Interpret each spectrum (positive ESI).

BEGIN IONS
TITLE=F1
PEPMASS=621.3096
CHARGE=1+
621.310 999 C33H51O7P2+ precursor
509.184 276 C25H35O7P2+ (loss of C8H16)
565.246 187 C29H43O7P2+ (loss of C4H8)
453.121 70 C21H27O7P2+ (loss of C12H24)
335.177 48
223.051 43
279.115 42 C15H20O3P+
271.206 34 C19H27O+
433.156 18 C19H31O7P2+ (loss of C14H20)
397.061 17 C17H19O7P2+
215.144 12 C15H19O+
241.061 6
297.127 6
END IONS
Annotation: Likely formula C33H50O7P2 ([M+H]+, ion C33H51O7P2+). Class: Benzene and substituted derivatives. Estimated probability 0.93. Observed at 4.8 min.
Possible structures for C33H50O7P2 [M+H]+ (probability): CC(C)(C)c1ccc(OP2OCC3(CO2)COP(=O)(Oc2ccc(C(C)(C)C)cc2C(C)(C)C)OC3)c(C(C)(C)C)c1 0.30; CC(C)(C)c1ccc(OP2(=O)OCC3(CO2)COP(=O)(c2ccc(C(C)(C)C)cc2C(C)(C)C)OC3)c(C(C)(C)C)c1 (in silico) 0.04; something else 0.66

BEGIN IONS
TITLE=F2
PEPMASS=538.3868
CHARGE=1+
538.389 999 C27H57NO7P+ precursor
397.368 407 C25H49O3+ (loss of C2H8NO4P)
223.064 259
281.052 243
520.375 188 C27H55NO6P+ (loss of H2O)
521.122 126
207.031 120
284.330 41 C19H42N+
299.055 40
297.081 26
503.105 21
366.383 19
366.367 18
216.062 18 C5H15NO6P+
521.446 17
191.000 16
225.051 13
477.316 11
265.018 10
END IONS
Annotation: [M+H]+ of LPE 22:0, C27H56NO7P (rule-based lipid annotation). Observed at 4.4 min.

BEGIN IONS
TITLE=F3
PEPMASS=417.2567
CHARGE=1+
361.193 999 C21H30O3P+ (loss of C4H8)
417.255 901 C25H38O3P+ precursor
305.129 427 C17H22O3P+ (loss of C8H16)
249.069 317 C13H14O3P+ (loss of C12H24)
END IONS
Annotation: Likely formula C25H37O3P ([M+H]+, ion C25H38O3P+). Class: Benzene and substituted derivatives. Estimated probability 0.90. Observed at 4.6 min.
Possible structures for C25H37O3P [M+H]+ (probability): CC(C)(C)c1ccc(OP(C)(=O)Oc2ccc(C(C)(C)C)cc2C(C)(C)C)cc1 (in silico) 0.08; Cc1ccc(OP(O)Oc2ccc(C(C)(C)C)cc2C(C)(C)C)c(C(C)(C)C)c1 0.05; Cc1cc(C(C)(C)C)ccc1OP(O)Oc1ccc(C(C)(C)C)cc1C(C)(C)C 0.04; something else 0.83

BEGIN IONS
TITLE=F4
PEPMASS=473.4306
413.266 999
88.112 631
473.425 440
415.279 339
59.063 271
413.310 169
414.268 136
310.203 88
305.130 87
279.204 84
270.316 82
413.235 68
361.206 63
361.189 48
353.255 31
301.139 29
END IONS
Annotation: No annotation. Observed at 3.3 min.

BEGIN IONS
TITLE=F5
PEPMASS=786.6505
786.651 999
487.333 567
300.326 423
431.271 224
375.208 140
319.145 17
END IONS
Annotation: Unknown. Observed at 5.0 min.

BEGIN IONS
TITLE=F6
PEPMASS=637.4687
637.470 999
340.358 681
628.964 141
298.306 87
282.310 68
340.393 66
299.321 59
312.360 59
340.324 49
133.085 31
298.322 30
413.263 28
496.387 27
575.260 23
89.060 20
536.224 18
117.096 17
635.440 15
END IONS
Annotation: No annotation. Observed at 3.6 min.

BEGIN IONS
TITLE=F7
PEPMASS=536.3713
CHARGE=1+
536.367 999 C27H55NO7P+ precursor
395.352 406 C25H47O3+ (loss of C2H8NO4P)
518.361 155 C27H53NO6P+ (loss of H2O)
298.310 21 C19H40NO+
475.325 14
364.364 14
364.343 12
534.665 11
495.257 10
239.136 9
END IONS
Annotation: Lipid: LPE 22:1 (C27H54NO7P, [M+H]+). The chain is known only by its carbons and double bonds. Observed at 3.6 min.

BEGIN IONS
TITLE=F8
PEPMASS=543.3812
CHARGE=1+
413.321 999 C23H45N2O2S+ (loss of C6H10O3)
525.372 511 C29H53N2O4S+ (loss of H2O)
543.388 384 C29H55N2O5S+ precursor
336.292 145 C21H38NO2+
149.073 48
294.280 35
265.257 31
385.228 24
439.212 22
END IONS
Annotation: Likely formula C29H54N2O5S ([M+H]+, ion C29H55N2O5S+). Class: Fatty Acyls. Estimated probability 0.94. Observed at 3.3 min.
Possible structures for C29H54N2O5S [M+H]+ (probability): CCCCCCCCC=CCCCCCCCC(=O)SCCNC(=O)CCNC(=O)C(O)C(C)(C)CO (in silico) 0.17; something else 0.83

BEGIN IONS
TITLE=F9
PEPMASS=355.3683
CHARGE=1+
338.342 999 C22H44NO+ (loss of NH3)
321.316 168
303.304 95
355.370 31 C22H47N2O+ precursor
135.117 24
149.133 22
END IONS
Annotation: The ion is C22H47N2O+. Estimated probability 0.97. Observed at 4.5 min.

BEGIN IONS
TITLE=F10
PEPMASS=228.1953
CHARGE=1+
228.196 999 C13H26NO2+ precursor
175.149 342 C13H19+ (loss of 2 H2O + NH3)
95.086 261 C7H11+ (loss of C6H15NO2)
193.158 244 C13H21O+ (loss of H2O + NH3)
67.056 175
81.072 160
211.170 144 C13H23O2+ (loss of NH3)
109.102 112 C8H13+ (loss of C5H13NO2)
133.099 85
127.085 80
105.071 74 C8H9+ (loss of C5H17NO2)
83.086 74 C6H11+ (loss of C7H15NO2)
151.147 73 C11H19+ (loss of C2H7NO2)
119.084 69
55.057 64
123.117 64 C9H15+ (loss of C4H11NO2)
69.069 59
137.098 59
147.114 47
97.103 36
149.132 34 C11H17+ (loss of C2H9NO2)
102.089 32
85.067 30
109.113 28
135.116 27
111.080 27 C7H11O+ (loss of C6H15NO)
79.055 24 C6H7+ (loss of C7H19NO2)
165.162 24
END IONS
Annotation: The ion is C13H26NO2+. Class: Fatty Acyls. Estimated probability 1.00. Observed at 3.3 min.

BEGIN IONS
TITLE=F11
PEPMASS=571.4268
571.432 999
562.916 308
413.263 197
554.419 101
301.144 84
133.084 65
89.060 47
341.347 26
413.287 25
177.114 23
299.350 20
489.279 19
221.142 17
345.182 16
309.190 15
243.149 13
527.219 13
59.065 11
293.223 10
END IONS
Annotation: No annotation. Observed at 3.7 min.

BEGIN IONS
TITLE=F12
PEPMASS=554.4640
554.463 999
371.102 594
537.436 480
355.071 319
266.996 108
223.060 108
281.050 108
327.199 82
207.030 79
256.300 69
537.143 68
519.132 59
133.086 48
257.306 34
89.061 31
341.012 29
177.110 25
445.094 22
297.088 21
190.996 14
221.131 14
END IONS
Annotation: No confident match or formula. Observed at 3.0 min.

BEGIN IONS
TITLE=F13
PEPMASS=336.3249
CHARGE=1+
336.327 999 C22H42NO+ precursor
319.299 379 C22H39O+ (loss of NH3)
301.288 106 C22H37+ (loss of H2O + NH3)
95.087 32
109.101 28 C8H13+
81.071 24 C6H9+
161.131 23
135.117 22 C10H15+
133.101 19 C10H13+
69.072 18
254.251 17
219.216 17
83.086 17 C6H11+
235.241 16 C17H31+ (loss of C5H11NO)
203.180 16
111.084 15
240.230 15
121.103 14
55.058 12
175.151 12
235.208 12
67.056 12
193.196 11
93.072 11
251.147 11
125.097 10
97.102 10
137.131 10
END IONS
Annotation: The ion is C22H42NO+. Estimated probability 0.99. Observed at 3.8 min.

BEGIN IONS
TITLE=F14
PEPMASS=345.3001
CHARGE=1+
327.289 999 C20H39O3+ (loss of H2O)
345.300 350 C20H41O4+ precursor
253.252 230 C17H33O+ (loss of C3H8O3)
328.080 54
271.263 47 C17H35O2+ (loss of C3H6O2)
57.073 46
95.086 43 C7H11+
71.087 39
109.101 26
85.102 25
123.118 25
235.242 23
83.086 21
END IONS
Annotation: The ion is C20H41O4+. Class: Glycerolipids. Estimated probability 1.00. Observed at 3.1 min.

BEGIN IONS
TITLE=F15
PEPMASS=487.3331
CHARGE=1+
487.334 999 C30H48O3P+ precursor
375.209 975 C22H32O3P+ (loss of C8H16)
431.271 651 C26H40O3P+ (loss of C4H8)
319.146 347 C18H24O3P+ (loss of C12H24)
263.082 177 C14H16O3P+
END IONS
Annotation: Likely formula C30H47O3P ([M+H]+, ion C30H48O3P+). Class: Benzene and substituted derivatives. Estimated probability 0.98. Observed at 5.0 min.
Possible structures for C30H47O3P [M+H]+ (probability): CCP(=O)(Oc1ccc(C(C)(C)C)cc1C(C)(C)C)Oc1ccc(C(C)(C)C)cc1C(C)(C)C (in silico) 0.08; bis(2,4-ditert-butyl-6-methylphenyl) hydrogen phosphite, Cc1cc(C(C)(C)C)cc(C(C)(C)C)c1OP(O)Oc1c(C)cc(C(C)(C)C)cc1C(C)(C)C 0.06; bis(2,4-ditert-butylphenyl) ethyl phosphite, CCOP(Oc1ccc(C(C)(C)C)cc1C(C)(C)C)Oc1ccc(C(C)(C)C)cc1C(C)(C)C 0.04; bis(2,6-ditert-butyl-4-methylphenyl) hydrogen phosphite, Cc1cc(C(C)(C)C)c(OP(O)Oc2c(C(C)(C)C)cc(C)cc2C(C)(C)C)c(C(C)(C)C)c1 0.04; something else 0.78

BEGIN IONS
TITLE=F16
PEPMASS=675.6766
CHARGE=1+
338.342 999 C22H44NO+
675.677 416 C44H87N2O2+ precursor
321.316 117 C22H41O+
284.331 96 C19H42N+
285.334 74
303.305 55 C22H39+
END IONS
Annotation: The ion is C44H87N2O2+. Class: Fatty Acyls. Estimated probability 0.98. Observed at 4.5 min.

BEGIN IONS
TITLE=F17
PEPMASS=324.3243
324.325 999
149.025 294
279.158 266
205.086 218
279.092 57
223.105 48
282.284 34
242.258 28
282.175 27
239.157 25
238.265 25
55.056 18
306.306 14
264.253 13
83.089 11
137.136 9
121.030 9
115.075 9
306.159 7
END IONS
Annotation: Unassigned. Observed at 3.3 min.

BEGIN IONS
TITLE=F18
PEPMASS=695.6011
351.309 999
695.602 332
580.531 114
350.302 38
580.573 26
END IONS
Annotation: No confident match or formula. Observed at 3.2 min.

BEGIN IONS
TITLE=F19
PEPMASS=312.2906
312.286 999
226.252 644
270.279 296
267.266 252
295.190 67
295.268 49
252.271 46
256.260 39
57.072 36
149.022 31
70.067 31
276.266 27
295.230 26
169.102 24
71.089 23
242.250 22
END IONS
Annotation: Unassigned. Observed at 3.5 min.

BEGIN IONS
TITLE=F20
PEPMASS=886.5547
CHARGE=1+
387.290 999 C25H39O3+
385.274 935
886.564 734 C50H81NO10P+ precursor
851.515 421
869.524 340
869.570 141
697.527 127
400.377 96 C24H50NO3+
833.495 76
387.335 29
487.328 22
824.438 21
293.221 21
END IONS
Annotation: Likely formula C50H77O10P ([M+NH4]+, ion C50H81NO10P+). Class: Glycerophospholipids. Estimated probability 0.97. Observed at 5.0 min.

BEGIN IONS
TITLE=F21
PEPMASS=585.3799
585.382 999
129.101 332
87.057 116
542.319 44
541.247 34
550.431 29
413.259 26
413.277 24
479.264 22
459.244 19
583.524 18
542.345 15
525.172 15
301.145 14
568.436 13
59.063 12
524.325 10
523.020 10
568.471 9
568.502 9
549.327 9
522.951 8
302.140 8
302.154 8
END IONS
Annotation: No confident match or formula. Observed at 3.7 min.

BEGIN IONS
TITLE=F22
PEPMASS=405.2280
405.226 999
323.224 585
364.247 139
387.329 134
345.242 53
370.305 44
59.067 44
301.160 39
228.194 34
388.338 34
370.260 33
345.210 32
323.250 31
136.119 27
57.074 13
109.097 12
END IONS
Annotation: Unassigned. Observed at 3.3 min.

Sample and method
Source: Mus musculus
Time: 24 weeks of age
Strain: C57BL/6
Material: dorsal root ganglia
Treatment: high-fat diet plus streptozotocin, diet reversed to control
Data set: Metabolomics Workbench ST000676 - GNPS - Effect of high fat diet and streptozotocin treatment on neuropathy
